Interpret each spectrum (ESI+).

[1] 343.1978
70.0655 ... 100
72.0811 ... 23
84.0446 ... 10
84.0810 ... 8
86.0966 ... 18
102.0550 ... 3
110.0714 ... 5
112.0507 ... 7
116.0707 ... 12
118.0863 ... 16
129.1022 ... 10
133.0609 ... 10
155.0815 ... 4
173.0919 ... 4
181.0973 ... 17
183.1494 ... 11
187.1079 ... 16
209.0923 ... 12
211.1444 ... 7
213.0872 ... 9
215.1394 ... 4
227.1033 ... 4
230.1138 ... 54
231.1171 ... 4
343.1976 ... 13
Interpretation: C15H27N4O5+; most likely C15H26N4O5 as [M+H]+. No structure assigned. (p = 0.97). Observed at 0.5 min.
Annotated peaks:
  70.0655 C4H8N+
  72.0811 C4H10N+
  84.0446 C4H6NO+
  84.0810 C5H10N+
  86.0966 C5H12N+
  110.0714 C5H8N3+
  112.0507 C4H6N3O+
  116.0707 C5H10NO2+
  118.0863 C5H12NO2+
  129.1022 C6H13N2O+
  133.0609 C4H9N2O3+
  155.0815 C7H11N2O2+
  173.0919 C7H13N2O3+
  181.0973 C9H13N2O2+
  183.1494 C10H19N2O+
  187.1079 C8H15N2O3+
  209.0923 C10H13N2O3+
  211.1444 C11H19N2O2+
  213.0872 C9H13N2O4+
  215.1394 C10H19N2O3+
  230.1138 C9H16N3O4+
  343.1976 precursor

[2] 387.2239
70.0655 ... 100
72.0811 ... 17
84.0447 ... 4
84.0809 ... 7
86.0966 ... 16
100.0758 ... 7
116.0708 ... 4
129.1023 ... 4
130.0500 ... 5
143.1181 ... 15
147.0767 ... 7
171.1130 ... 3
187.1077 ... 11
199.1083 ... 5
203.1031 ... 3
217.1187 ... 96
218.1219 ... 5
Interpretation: C17H31N4O6+; most likely C17H30N4O6 as [M+H]+. No structure assigned. Likely class: Polypeptides. (p = 0.99). Observed at 0.5 min.
Chance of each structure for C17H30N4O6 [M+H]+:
  CCC(C)C(NC(=O)CN)C(=O)N1CCCC1C(=O)NC(C(=O)O)C(C)O (in silico) (0.07)
  CC(C)CC(NC(=O)CN)C(=O)N1CCCC1C(=O)NC(C(=O)O)C(C)O (in silico) (0.03)
  other (0.90)
Annotated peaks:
  70.0655 C4H8N+
  72.0811 C4H10N+
  84.0447 C4H6NO+
  84.0809 C5H10N+
  86.0966 C5H12N+
  100.0758 C5H10NO+
  129.1023 C6H13N2O+
  130.0500 C5H8NO3+
  143.1181 C7H15N2O+
  147.0767 C5H11N2O3+
  187.1077 C8H15N2O3+
  199.1083 C9H15N2O3+
  217.1187 C9H17N2O4+

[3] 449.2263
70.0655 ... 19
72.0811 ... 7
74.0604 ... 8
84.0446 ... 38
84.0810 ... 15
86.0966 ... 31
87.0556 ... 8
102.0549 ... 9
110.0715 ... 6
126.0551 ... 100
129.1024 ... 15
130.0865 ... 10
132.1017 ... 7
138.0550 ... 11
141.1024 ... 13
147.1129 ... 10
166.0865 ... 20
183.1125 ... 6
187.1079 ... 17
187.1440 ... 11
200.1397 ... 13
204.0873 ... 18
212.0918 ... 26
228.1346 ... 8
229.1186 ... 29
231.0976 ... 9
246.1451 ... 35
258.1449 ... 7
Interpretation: C18H33N4O9+; most likely C18H32N4O9 as [M+H]+. No structure assigned. (p = 0.95). Observed at 0.5 min.
Chance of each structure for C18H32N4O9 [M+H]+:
  CCC(C)C(NC(=O)C(N)CC(=O)NC1OC(CO)C(O)C(O)C1NC(C)=O)C(=O)O (in silico) (0.09)
  CC(=O)NC1C(NC(=O)CC(N)C(=O)NC(CC(C)C)C(=O)O)OC(CO)C(O)C1O (in silico) (0.03)
  other (0.88)
Annotated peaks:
  70.0655 C4H8N+
  72.0811 C4H10N+
  74.0604 C3H8NO+
  84.0446 C4H6NO+
  84.0810 C5H10N+
  86.0966 C5H12N+
  87.0556 C3H7N2O+
  102.0549 C4H8NO2+
  110.0715 C5H8N3+
  126.0551 C6H8NO2+
  129.1024 C6H13N2O+
  130.0865 C6H12NO2+
  132.1017 C6H14NO2+
  138.0550 C7H8NO2+
  141.1024 C7H13N2O+
  147.1129 C6H15N2O2+
  166.0865 C9H12NO2+
  183.1125 C9H15N2O2+
  187.1079 C8H15N2O3+
  187.1440 C9H19N2O2+
  200.1397 C9H18N3O2+
  204.0873 C8H14NO5+
  212.0918 C10H14NO4+
  228.1346 C10H18N3O3+
  229.1186 C10H17N2O4+
  231.0976 C9H15N2O5+
  246.1451 C10H20N3O4+
  258.1449 C11H20N3O4+

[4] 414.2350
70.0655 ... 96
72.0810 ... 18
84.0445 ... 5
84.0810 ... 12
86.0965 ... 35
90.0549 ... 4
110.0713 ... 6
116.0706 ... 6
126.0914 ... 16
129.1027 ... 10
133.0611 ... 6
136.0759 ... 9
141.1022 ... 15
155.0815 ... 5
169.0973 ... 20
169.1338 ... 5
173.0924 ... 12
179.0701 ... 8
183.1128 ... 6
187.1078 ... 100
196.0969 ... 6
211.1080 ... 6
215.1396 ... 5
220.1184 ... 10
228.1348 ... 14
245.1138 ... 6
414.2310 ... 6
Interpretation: C18H32N5O6+; most likely C18H31N5O6 as [M+H]+. No structure assigned. (p = 0.90). Observed at 0.6 min.
Annotated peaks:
  70.0655 C4H8N+
  72.0810 C4H10N+
  84.0445 C4H6NO+
  84.0810 C5H10N+
  86.0965 C5H12N+
  90.0549 C3H8NO2+
  110.0713 C5H8N3+
  116.0706 C5H10NO2+
  126.0914 C7H12NO+
  129.1027 C6H13N2O+
  133.0611 C4H9N2O3+
  136.0759 C8H10NO+
  141.1022 C7H13N2O+
  155.0815 C7H11N2O2+
  169.0973 C8H13N2O2+
  169.1338 C9H17N2O+
  173.0924 C7H13N2O3+
  179.0701 C10H11O3+
  183.1128 C9H15N2O2+
  187.1078 C8H15N2O3+
  196.0969 C10H14NO3+
  211.1080 C10H15N2O3+
  215.1396 C10H19N2O3+
  220.1184 C9H18NO5+
  228.1348 C10H18N3O3+
  245.1138 C10H17N2O5+
  414.2310 precursor

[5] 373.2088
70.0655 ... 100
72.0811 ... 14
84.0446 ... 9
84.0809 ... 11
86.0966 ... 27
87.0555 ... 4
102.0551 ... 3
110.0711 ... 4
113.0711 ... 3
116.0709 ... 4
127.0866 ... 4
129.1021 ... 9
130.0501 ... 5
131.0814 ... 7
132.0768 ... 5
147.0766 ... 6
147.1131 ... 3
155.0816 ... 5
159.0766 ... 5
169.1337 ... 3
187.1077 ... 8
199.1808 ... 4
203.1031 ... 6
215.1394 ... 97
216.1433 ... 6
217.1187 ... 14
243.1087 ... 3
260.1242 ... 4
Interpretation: C16H29N4O6+; most likely C16H28N4O6 as [M+H]+. No structure assigned. Likely class: Polypeptides. (p = 0.98). Observed at 0.6 min.
Chance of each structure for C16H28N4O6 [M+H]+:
  CC(NC(=O)C(N)CO)C(=O)N1CCCC1C(=O)NC(C(=O)O)C(C)C (in silico) (0.06)
  CC(N)C(=O)NC(CO)C(=O)N1CCCC1C(=O)NC(C(=O)O)C(C)C (in silico) (0.06)
  other (0.88)
Annotated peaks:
  70.0655 C4H8N+
  72.0811 C4H10N+
  84.0446 C4H6NO+
  84.0809 C5H10N+
  86.0966 C5H12N+
  110.0711 C5H8N3+
  129.1021 C6H13N2O+
  130.0501 C5H8NO3+
  131.0814 C5H11N2O2+
  132.0768 C4H10N3O2+
  147.0766 C5H11N2O3+
  155.0816 C7H11N2O2+
  159.0766 C6H11N2O3+
  187.1077 C8H15N2O3+
  203.1031 C8H15N2O4+
  215.1394 C10H19N2O3+
  217.1187 C9H17N2O4+

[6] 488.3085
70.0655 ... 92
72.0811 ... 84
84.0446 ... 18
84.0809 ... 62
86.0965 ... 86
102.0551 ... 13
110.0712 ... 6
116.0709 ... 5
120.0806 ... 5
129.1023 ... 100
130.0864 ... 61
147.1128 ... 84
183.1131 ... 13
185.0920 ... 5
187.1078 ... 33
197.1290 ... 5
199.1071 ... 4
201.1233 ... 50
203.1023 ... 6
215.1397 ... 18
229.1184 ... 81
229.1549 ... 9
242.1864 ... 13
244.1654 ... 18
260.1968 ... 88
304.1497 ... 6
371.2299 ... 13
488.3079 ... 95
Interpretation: C22H42N5O7+; most likely C22H41N5O7 as [M+H]+. No structure assigned. (p = 0.84). Observed at 0.6 min.
Annotated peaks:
  70.0655 C4H8N+
  72.0811 C4H10N+
  84.0446 C4H6NO+
  84.0809 C5H10N+
  86.0965 C5H12N+
  102.0551 C4H8NO2+
  110.0712 C5H8N3+
  116.0709 C5H10NO2+
  120.0806 C8H10N+
  129.1023 C6H13N2O+
  130.0864 C6H12NO2+
  147.1128 C6H15N2O2+
  183.1131 C9H15N2O2+
  185.0920 C8H13N2O3+
  187.1078 C8H15N2O3+
  197.1290 C10H17N2O2+
  199.1071 C9H15N2O3+
  201.1233 C9H17N2O3+
  203.1023 C8H15N2O4+
  215.1397 C10H19N2O3+
  229.1184 C10H17N2O4+
  229.1549 C11H21N2O3+
  242.1864 C12H24N3O2+
  244.1654 C11H22N3O3+
  260.1968 C12H26N3O3+
  304.1497 C12H22N3O6+
  371.2299 C17H31N4O5+
  488.3079 precursor

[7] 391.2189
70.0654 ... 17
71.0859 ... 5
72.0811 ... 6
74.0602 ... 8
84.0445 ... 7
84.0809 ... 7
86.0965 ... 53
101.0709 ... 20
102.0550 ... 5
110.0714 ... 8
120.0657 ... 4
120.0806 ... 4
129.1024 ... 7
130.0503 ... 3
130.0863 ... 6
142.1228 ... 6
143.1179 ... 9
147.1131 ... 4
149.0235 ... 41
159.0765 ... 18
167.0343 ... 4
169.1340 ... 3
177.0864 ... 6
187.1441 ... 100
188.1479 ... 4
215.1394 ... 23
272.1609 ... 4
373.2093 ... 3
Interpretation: C16H31N4O7+; most likely C16H30N4O7 as [M+H]+. No structure assigned. Likely class: Polypeptides. (p = 0.98). Observed at 0.6 min.
Annotated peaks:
  70.0654 C4H8N+
  71.0859 C5H11+
  72.0811 C4H10N+
  74.0602 C3H8NO+
  84.0445 C4H6NO+
  84.0809 C5H10N+
  86.0965 C5H12N+
  101.0709 C4H9N2O+
  102.0550 C4H8NO2+
  110.0714 C5H8N3+
  129.1024 C6H13N2O+
  130.0863 C6H12NO2+
  142.1228 C8H16NO+
  143.1179 C7H15N2O+
  147.1131 C6H15N2O2+
  149.0235 C8H5O3+
  159.0765 C6H11N2O3+
  177.0864 C6H13N2O4+
  187.1441 C9H19N2O2+
  215.1394 C10H19N2O3+

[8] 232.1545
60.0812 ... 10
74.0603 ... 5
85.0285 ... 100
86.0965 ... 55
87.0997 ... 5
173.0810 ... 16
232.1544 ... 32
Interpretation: Fragments are those of a acylcarnitine. Mass fits CAR 4:0, C11H21NO4, as [M+H]+. Observed at 0.6 min.
Annotated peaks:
  60.0812 C3H10N+
  74.0603 C3H8NO+
  85.0285 C4H5O2+
  86.0965 C5H12N+
  173.0810 C8H13O4+ (loss of C3H9N)
  232.1544 precursor
